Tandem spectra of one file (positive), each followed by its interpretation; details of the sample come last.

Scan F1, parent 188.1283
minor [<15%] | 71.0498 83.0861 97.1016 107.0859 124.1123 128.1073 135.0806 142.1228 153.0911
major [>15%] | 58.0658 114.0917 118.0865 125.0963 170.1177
Main product ions: 170.1177 C9H16NO2+, 114.0917 C6H12NO+. Composition C9H18NO3+; not identified further. Eluted at 3.3 min.

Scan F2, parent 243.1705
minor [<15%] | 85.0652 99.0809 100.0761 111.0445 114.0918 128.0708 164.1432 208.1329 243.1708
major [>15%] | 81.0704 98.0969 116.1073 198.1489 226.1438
Composition C12H23N2O3+; not identified further. Eluted at 3.6 min.

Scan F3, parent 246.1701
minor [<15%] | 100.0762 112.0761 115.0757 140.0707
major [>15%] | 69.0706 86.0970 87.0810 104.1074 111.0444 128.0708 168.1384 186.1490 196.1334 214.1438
Fragments: 214.1438 C11H20NO3+, 196.1334 C11H18NO2+, 86.0970 C5H12N+. Composition C12H24NO4+; not identified further. Eluted at 3.4 min.

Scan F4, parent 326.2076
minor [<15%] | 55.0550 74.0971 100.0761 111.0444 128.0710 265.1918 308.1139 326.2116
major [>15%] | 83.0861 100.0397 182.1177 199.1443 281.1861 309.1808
Composition C16H28N3O4+; not identified further. Class: Carboxylic acids and derivatives. Eluted at 3.4 min.

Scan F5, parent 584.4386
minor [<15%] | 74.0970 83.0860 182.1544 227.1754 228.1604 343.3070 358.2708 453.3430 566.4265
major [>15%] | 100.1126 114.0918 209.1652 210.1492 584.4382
Peaks explained: 358.2708 C18H36N3O4+, 343.3070 C18H39N4O2+, 210.1492 C12H20NO2+, 209.1652 C12H21N2O+, 114.0918 C6H12NO+, 100.1126 C6H14N+. Ion C30H58N5O6+, likely [M+H]+ of C30H57N5O6; structure open. Class: Fatty Acyls. Eluted at 3.4 min.

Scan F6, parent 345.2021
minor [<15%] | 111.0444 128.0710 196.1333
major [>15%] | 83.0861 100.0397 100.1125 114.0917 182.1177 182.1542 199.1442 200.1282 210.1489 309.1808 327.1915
Assigned ions: 182.1177 C10H16NO2+, 100.0397 C4H6NO2+. Ion C16H29N2O6+, likely [M+H]+ of C16H28N2O6; structure open. Class: Fatty Acyls. Eluted at 3.3 min.

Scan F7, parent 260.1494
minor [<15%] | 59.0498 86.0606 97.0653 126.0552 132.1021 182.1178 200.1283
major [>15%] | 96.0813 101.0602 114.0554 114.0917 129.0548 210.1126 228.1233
Assigned ions: 228.1233 C11H18NO4+, 210.1126 C11H16NO3+, 129.0548 C6H9O3+, 114.0917 C6H12NO+, 101.0602 C5H9O2+, 96.0813 C6H10N+. Ion C12H22NO5+, likely [M+H]+ of C12H21NO5; structure open. Class: Fatty Acyls. Eluted at 3.5 min.
Ranked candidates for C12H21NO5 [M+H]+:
  6-(5-carboxypentylamino)-6-oxohexanoic acid, O=C(O)CCCCCNC(=O)CCCCC(=O)O: 30%
  COC(=O)CCCC(=O)NCCCCCC(=O)O (in silico): 6%
  none of these: 64%

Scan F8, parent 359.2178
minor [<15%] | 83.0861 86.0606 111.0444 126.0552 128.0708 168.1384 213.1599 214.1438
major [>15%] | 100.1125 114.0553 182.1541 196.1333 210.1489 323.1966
Ion C17H31N2O6+, likely [M+H]+ of C17H30N2O6; structure open. Eluted at 3.5 min.
Ranked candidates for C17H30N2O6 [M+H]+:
  O=C(O)CCCCC(=O)NCCCCCCNC(=O)CCCC(=O)O (in silico): 13%
  none of these: 87%

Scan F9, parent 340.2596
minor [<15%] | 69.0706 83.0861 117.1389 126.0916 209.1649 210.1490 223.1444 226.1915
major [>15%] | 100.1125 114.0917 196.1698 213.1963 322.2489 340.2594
Composition C18H34N3O3+; not identified further. Eluted at 3.3 min.

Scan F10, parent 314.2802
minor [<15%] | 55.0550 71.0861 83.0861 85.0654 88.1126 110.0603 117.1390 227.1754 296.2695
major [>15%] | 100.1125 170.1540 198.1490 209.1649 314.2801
Fragments: 227.1754 C12H23N2O2+, 198.1490 C11H20NO2+, 170.1540 C10H20NO+, 100.1125 C6H14N+, 88.1126 C5H14N+, 83.0861 C6H11+. Ion C17H36N3O2+, likely [M+H]+ of C17H35N3O2; structure open. Eluted at 3.3 min.
Ranked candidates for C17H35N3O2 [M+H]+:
  CCCCCNC(=O)CCCCC(=O)NCCCCCCN (in silico): 20%
  none of these: 80%

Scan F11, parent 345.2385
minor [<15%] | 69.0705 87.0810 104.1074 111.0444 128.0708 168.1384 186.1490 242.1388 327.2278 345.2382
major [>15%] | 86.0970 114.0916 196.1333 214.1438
Composition C17H33N2O5+; not identified further. Class: Fatty Acyls. Eluted at 3.4 min.

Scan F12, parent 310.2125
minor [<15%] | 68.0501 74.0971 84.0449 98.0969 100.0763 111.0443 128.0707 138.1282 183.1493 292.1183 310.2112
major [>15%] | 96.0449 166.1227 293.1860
Composition C16H28N3O3+; not identified further. Eluted at 3.6 min.

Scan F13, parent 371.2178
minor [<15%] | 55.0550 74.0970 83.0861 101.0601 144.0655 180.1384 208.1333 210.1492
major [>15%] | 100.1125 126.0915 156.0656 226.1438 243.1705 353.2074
Ion C18H31N2O6+, likely [M+H]+ of C18H30N2O6; structure open. Eluted at 3.6 min.

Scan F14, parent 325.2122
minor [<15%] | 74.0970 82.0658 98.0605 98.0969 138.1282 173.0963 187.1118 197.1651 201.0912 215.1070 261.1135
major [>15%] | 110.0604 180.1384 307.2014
Composition C17H29N2O4+; not identified further. Eluted at 3.6 min.

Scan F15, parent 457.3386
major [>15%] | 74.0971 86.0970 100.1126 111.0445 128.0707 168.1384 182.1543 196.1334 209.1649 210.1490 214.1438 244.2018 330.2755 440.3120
Peaks explained: 210.1490 C12H20NO2+, 86.0970 C5H12N+. Ion C23H45N4O5+, likely [M+H]+ of C23H44N4O5; structure open. Eluted at 3.5 min.

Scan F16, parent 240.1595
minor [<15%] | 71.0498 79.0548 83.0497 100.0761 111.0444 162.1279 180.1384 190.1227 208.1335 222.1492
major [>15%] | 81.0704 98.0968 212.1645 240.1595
Composition C13H22NO3+; not identified further. Eluted at 3.6 min.

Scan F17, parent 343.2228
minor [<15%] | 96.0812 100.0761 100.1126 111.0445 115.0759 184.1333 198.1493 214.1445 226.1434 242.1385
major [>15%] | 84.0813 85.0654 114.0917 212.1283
Ion C17H31N2O5+, likely [M+H]+ of C17H30N2O5; structure open. Eluted at 3.4 min.

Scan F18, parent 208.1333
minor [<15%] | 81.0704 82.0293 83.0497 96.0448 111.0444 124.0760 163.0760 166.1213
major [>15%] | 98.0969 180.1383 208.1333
Composition C12H18NO2+; not identified further. Eluted at 3.6 min.

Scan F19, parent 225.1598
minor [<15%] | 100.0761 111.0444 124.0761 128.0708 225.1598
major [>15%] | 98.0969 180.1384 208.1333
Composition C12H21N2O2+; not identified further. Eluted at 3.6 min.

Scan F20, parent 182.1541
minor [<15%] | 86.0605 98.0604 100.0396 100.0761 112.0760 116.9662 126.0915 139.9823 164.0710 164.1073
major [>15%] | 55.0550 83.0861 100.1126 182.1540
Ion C11H20NO+, likely [M+H]+ of C11H19NO; structure open. Eluted at 3.3 min.

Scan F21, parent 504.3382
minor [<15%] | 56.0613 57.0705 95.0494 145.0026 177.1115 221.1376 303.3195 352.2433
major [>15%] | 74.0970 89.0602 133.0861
Main product ions: 133.0861 C6H13O3+, 95.0494 C6H7O+, 89.0602 C4H9O2+, 57.0705 C4H9+. Composition C22H50NO11+; not identified further. Class: Organooxygen compounds. Eluted at 3.4 min.

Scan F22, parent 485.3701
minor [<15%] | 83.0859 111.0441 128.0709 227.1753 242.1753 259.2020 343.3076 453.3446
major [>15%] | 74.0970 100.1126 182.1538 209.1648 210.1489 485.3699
Fragments: 227.1753 C12H23N2O2+, 210.1489 C12H20NO2+, 209.1648 C12H21N2O+, 182.1538 C11H20NO+, 100.1126 C6H14N+, 74.0970 C4H12N+. Ion C25H49N4O5+, likely [M+H]+ of C25H48N4O5; structure open. Eluted at 3.5 min.

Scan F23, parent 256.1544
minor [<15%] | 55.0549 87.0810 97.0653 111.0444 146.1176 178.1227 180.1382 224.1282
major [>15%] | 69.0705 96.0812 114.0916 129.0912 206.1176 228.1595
Composition C13H22NO4+; not identified further. Class: Fatty Acyls. Eluted at 3.4 min.

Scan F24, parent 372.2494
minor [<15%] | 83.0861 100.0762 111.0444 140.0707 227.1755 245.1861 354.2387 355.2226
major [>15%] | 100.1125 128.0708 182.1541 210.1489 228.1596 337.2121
Main product ions: 210.1489 C12H20NO2+, 182.1541 C11H20NO+. Composition C18H34N3O5+; not identified further. Class: Fatty Acyls. Eluted at 3.3 min.

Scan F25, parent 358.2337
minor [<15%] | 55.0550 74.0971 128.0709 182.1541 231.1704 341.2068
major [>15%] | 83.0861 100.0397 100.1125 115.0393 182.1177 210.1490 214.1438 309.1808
Main product ions: 182.1177 C10H16NO2+, 100.0397 C4H6NO2+. Ion C17H32N3O5+, likely [M+H]+ of C17H31N3O5; structure open. Eluted at 3.3 min.

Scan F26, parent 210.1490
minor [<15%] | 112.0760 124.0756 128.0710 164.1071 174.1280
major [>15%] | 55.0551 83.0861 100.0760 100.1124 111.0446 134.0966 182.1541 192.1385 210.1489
Assigned ions: 192.1385 C12H18NO+, 182.1541 C11H20NO+. Composition C12H20NO2+; not identified further. May be an in-source fragment. May be an in-source fragment of F24. Eluted at 3.3 min.

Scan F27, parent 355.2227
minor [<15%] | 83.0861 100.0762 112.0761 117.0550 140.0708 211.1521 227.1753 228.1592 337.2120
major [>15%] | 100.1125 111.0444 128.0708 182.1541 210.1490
Composition C18H31N2O5+; not identified further. Eluted at 3.3 min.

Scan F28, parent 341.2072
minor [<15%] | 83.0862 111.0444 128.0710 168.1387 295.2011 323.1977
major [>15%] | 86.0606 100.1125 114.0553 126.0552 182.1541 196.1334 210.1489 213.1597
Composition C17H29N2O5+; not identified further. Eluted at 3.5 min.

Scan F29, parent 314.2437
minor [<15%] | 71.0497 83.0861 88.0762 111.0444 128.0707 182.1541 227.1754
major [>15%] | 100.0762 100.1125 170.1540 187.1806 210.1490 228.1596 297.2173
Ion C16H32N3O3+, likely [M+H]+ of C16H31N3O3; structure open. Class: Fatty Acyls. Eluted at 3.6 min.

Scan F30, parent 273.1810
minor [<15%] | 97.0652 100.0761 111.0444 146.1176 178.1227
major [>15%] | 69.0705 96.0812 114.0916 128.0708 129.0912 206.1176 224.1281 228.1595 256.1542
Composition C13H25N2O4+; not identified further. Class: Fatty Acyls. Eluted at 3.4 min.

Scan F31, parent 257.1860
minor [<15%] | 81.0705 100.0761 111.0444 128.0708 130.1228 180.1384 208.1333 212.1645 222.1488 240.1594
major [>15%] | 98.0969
Ion C13H25N2O3+, likely [M+H]+ of C13H24N2O3; structure open. Eluted at 3.6 min.

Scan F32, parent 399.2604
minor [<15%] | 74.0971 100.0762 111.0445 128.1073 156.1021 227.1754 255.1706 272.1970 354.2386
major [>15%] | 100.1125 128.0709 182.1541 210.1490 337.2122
Main product ions: 210.1490 C12H20NO2+, 182.1541 C11H20NO+, 128.0709 C6H10NO2+, 100.1125 C6H14N+. Ion C19H35N4O5+, likely [M+H]+ of C19H34N4O5; structure open. Class: Carboxylic acids and derivatives. Eluted at 3.4 min.

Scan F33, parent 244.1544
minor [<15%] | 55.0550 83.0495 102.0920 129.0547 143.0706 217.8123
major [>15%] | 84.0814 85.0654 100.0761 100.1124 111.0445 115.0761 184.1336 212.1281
Composition C12H22NO4+; not identified further. Eluted at 3.5 min.

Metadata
Source given for the study: environmental samples
Mass spectrometer: Q Exactive HF
Study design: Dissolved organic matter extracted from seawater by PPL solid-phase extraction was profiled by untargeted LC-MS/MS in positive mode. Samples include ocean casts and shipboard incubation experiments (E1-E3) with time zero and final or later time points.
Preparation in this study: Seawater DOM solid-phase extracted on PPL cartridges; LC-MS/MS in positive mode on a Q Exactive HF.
Extract: PPL solid-phase extraction
Method: LC-MS/MS positive mode, Q Exactive HF
Material: seawater dissolved organic matter
Setting: incubation experiment E1
Data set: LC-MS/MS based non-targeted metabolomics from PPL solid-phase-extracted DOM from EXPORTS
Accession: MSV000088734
